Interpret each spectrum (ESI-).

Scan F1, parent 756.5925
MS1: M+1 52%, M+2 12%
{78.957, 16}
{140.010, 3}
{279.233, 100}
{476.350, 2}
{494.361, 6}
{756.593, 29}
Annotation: C43H83NO7P-; most likely C43H84NO7P as [M-H]-. No structure assigned. Class: Glycerophospholipids. Estimated probability 0.98. RT = 13.7 min Energy setting: 40.
Peaks: m/z 279.233 C18H31O2- | m/z 494.361 C25H53NO6P- | m/z 756.593 C43H83NO7P- (precursor)

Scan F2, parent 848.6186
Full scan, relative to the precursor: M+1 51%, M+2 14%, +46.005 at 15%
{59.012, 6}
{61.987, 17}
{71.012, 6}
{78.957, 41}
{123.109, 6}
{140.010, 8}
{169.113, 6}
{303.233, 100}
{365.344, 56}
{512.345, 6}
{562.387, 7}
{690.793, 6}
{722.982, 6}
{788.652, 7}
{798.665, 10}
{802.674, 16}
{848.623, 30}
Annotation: Fragments are those of a phosphatidylethanolamine. Mass fits PE 20:4_24:1, C49H88NO8P, as [M-H]-. RT = 13.7 min Energy setting: 40.
Peaks: m/z 303.233 C20H31O2- | m/z 562.387 C29H57NO7P- | m/z 848.623 C49H87NO8P- (precursor)

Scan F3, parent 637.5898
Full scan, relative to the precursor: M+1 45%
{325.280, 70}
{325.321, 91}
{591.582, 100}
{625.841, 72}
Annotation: Composition C39H77N2O4-; not identified further. Estimated probability 0.99. RT = 13.9 min Energy setting: 40.
Peaks: m/z 325.321 C20H41N2O- | m/z 591.582 C38H75N2O2-

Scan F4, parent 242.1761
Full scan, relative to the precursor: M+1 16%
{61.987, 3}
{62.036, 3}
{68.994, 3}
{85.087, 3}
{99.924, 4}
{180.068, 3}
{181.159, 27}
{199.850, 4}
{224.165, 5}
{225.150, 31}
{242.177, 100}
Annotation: Composition C13H24NO3-; not identified further. Class: Fatty Acyls. Estimated probability 1.00. RT = 16.2 min Energy setting: 40.
Peaks: m/z 181.159 C12H21O- | m/z 224.165 C13H22NO2- | m/z 225.150 C13H21O3- | m/z 242.177 C13H24NO3- (precursor)

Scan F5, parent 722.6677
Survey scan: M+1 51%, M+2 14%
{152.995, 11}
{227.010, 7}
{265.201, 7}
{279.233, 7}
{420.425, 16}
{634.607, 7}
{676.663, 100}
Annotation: Composition C45H88NO5-; not identified further. Class: Sphingolipids. Estimated probability 0.99. RT = 15.3 min Energy setting: 40.
Peaks: m/z 279.233 C18H31O2- | m/z 676.663 C44H86NO3-

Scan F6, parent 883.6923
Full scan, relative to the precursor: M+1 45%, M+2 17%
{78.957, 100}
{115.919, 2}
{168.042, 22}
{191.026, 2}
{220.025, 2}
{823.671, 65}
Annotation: Level 3: SM 44:3;O2 | C49H95N2O6P | [M+HCOO]-. Only the total of carbons and double bonds is known. RT = 13.6 min Energy setting: 40.
Peaks: m/z 168.042 C4H11NO4P- | m/z 823.671 C48H92N2O6P-

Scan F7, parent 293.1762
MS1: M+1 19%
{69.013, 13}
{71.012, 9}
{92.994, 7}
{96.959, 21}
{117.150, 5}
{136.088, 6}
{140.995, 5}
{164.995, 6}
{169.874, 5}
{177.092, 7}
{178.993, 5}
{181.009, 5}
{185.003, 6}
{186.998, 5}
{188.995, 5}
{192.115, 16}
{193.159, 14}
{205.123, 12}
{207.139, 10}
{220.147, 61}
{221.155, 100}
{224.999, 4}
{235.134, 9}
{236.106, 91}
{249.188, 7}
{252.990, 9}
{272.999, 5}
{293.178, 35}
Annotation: Composition C17H25O4-; not identified further. Class: Prenol lipids. Estimated probability 1.00. RT = 13.6 min Energy setting: 40.
Peaks: m/z 177.092 C11H13O2- | m/z 192.115 C12H16O2-• | m/z 193.159 C13H21O- | m/z 205.123 C13H17O2- | m/z 207.139 C13H19O2- | m/z 220.147 C14H20O2-• | m/z 221.155 C14H21O2- | m/z 235.134 C14H19O3- | m/z 236.106 C13H16O4-• | m/z 293.178 C17H25O4- (precursor)

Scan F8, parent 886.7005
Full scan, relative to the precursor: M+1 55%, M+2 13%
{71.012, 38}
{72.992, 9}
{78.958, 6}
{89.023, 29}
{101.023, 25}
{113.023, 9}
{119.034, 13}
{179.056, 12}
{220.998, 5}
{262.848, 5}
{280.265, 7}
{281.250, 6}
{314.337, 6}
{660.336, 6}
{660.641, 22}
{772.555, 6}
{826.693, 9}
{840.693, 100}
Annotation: Composition C50H96NO11-; not identified further. Estimated probability 0.96. RT = 14.4 min Energy setting: 40.
Peaks: m/z 179.056 C6H11O6- | m/z 280.265 C18H34NO- | m/z 840.693 C49H94NO9-

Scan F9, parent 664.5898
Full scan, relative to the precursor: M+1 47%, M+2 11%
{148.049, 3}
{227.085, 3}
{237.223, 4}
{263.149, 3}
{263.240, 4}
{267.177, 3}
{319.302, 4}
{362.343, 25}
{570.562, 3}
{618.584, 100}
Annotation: Composition C41H78NO5-; not identified further. Class: Sphingolipids. Estimated probability 1.00. RT = 13.6 min Energy setting: 40.
Peaks: m/z 362.343 C24H44NO- | m/z 618.584 C40H76NO3-

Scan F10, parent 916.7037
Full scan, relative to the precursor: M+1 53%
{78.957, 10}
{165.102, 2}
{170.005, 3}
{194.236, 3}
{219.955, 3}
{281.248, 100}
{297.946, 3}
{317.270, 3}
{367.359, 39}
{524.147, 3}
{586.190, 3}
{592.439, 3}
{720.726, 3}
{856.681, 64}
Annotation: Head-group and chain ions give phosphatidylcholine: PC 18:1_24:0, C50H98NO8P, [M+HCOO]-. RT = 14.7 min Energy setting: 40.
Peaks: m/z 281.248 C18H33O2- | m/z 367.359 C24H47O2- | m/z 856.681 C49H95NO8P-

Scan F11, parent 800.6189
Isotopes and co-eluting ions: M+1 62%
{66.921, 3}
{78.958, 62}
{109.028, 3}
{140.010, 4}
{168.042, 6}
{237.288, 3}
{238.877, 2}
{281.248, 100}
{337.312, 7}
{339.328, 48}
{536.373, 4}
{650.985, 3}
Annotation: phosphatidylethanolamine; PE 18:1_22:0; C45H88NO8P; [M-H]-. Double-bond positions are not determined. RT = 14.3 min Energy setting: 40.
Peaks: m/z 168.042 C4H11NO4P- | m/z 281.248 C18H33O2- | m/z 337.312 C22H41O2- | m/z 339.328 C22H43O2- | m/z 536.373 C27H55NO7P-

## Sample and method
Source: Mus musculus
Instrument: Thermo Q Exactive Plus Orbitrap
Material: heart
Treatment: sham surgery (control)
Method: negative ion mode, reversed phase C18
Genotype: Fgf21 floxed control (wild type)
Time: 2 weeks post-surgery
Sample: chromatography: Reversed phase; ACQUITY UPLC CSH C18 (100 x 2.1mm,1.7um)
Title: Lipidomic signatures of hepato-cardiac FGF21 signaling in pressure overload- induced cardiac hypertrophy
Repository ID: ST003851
